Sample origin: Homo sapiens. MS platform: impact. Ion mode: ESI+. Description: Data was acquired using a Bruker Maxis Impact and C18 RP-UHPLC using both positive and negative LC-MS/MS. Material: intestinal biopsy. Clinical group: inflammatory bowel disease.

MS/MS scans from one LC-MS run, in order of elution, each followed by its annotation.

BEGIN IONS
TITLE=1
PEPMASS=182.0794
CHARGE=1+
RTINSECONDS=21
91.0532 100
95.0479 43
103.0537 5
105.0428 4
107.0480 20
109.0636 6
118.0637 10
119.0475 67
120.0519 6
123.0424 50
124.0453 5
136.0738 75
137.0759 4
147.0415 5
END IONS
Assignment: Neutral formula C9H11NO3 ([M+H]+); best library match Tyrosine, SMILES NC(Cc1ccc(O)cc1)C(=O)O. Compound class: Organic acids and derivatives > Carboxylic acids and derivatives.
Peak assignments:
  147.0415 C9H7O2+
  136.0738 C8H10NO+ tyrosine immonium
  123.0424 C7H7O2+
  119.0475 C8H7O+
  118.0637 C8H8N+
  109.0636 C7H9O+ from *Cc1ccc(O)cc1
  107.0480 C7H7O+ hydroxybenzyl
  103.0537 C8H7+
  95.0479 C6H7O+ from *c1ccc(O)cc1
  91.0532 C7H7+ benzyl/tropylium

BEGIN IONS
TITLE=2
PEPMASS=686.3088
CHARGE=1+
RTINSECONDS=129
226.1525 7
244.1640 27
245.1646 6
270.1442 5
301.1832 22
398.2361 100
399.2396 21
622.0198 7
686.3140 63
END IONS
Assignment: C29H48N7O10S+; most likely C29H47N7O10S as [M+H]+. No structure assigned. Confidence 0.94.
Peak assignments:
  686.3140 precursor
  398.2361 C18H32N5O5+
  301.1832 C13H25N4O4+
  226.1525 C11H20N3O2+
Chance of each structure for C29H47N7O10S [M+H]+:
  CSCCC(NC(C)=O)C(=O)NC(CC(=O)O)C(=O)N1CCCC1C(=O)NCC(=O)N1CCCC1C(=O)NC(CCCCN)C(=O)O (in silico): 0.21
  other: 0.79

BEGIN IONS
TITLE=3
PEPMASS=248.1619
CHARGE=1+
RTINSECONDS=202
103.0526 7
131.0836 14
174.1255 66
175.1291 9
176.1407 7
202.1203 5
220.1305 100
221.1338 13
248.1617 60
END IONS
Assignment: Best structure, with high confidence: Meperidine, CCOC(=O)C1(c2ccccc2)CCN(C)CC1 (C15H21NO2, [M+H]+). Likely class: Piperidines. Confidence 0.92.
Peak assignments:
  248.1617 precursor
  220.1305 C13H18NO2+
  202.1203 C13H16NO+
  176.1407 C12H18N+ from *C1(c2ccccc2)CCN(C)CC1
  174.1255 C12H16N+ from *C1(c2ccccc2)CCN(C)CC1
  131.0836 C10H11+
  103.0526 C8H7+
Chance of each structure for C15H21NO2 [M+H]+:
  Meperidine, CCOC(=O)C1(c2ccccc2)CCN(C)CC1: 0.92
  other: 0.08

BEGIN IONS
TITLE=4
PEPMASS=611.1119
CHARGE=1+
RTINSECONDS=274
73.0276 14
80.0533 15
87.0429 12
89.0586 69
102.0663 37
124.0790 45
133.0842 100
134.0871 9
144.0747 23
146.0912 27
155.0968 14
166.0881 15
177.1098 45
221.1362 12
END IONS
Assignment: C23H26BrF2N8O5+ fits the precursor and fragments; [M+H]+ of C23H25BrF2N8O5. Structure not assigned.
Peak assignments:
  144.0747 C5H10N3O2+
  87.0429 C4H7O2+
  73.0276 C3H5O2+

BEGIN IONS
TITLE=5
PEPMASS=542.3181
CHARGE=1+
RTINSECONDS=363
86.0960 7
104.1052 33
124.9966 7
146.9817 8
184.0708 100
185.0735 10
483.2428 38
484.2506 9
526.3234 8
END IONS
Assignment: Composition C26H50NNaO7P+; not identified further. Confidence 0.97.
Peak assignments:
  483.2428 C23H41NaO7P+
  146.9817 C4H4O4P+
  104.1052 C5H14NO+
  86.0960 C5H12N+

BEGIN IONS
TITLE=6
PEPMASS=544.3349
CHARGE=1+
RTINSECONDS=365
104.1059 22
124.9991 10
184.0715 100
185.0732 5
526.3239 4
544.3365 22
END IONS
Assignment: LPC 20:4, C28H50NO7P, [M+H]+; lysophosphatidylcholine by its class-specific fragments.
Peak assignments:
  544.3365 precursor
  526.3239 C28H49NO6P+
  184.0715 C5H15NO4P+
  124.9991 C2H6O4P+
  104.1059 C5H14NO+

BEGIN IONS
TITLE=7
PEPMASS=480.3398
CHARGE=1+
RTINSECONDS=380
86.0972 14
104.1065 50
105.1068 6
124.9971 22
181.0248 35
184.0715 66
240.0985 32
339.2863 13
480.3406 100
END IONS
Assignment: C24H51NO6P+; most likely C24H50NO6P as [M+H]+. No structure assigned. Likely class: Glycerophospholipids. Confidence 0.98.
Peak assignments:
  480.3406 precursor
  339.2863 C21H39O3+
  184.0715 C5H15NO4P+
  181.0248 C5H10O5P+
  104.1065 C5H14NO+

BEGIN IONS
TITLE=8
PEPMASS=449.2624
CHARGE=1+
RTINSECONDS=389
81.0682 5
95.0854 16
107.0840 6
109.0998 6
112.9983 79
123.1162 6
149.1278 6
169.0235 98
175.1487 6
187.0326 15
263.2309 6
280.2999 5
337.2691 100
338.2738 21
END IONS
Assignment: C22H42O7P+; most likely C22H41O7P as [M+H]+. No structure assigned. Confidence 0.93.
Peak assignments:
  337.2691 C21H37O3+
  169.0235 C4H10O5P+
  123.1162 C9H15+
  112.9983 CH6O4P+
  109.0998 C8H13+
  107.0840 C8H11+
  95.0854 C7H11+
  81.0682 C6H9+
Chance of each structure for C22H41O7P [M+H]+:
  CCCCCC=CCC=CCCCCCCCC(=O)OCC(O)COP(=O)(O)OC: 0.48
  CCCCCC=CCC=CCCCCCCCC(=O)OC(CO)COP(=O)(O)OC (in silico): 0.05
  other: 0.47
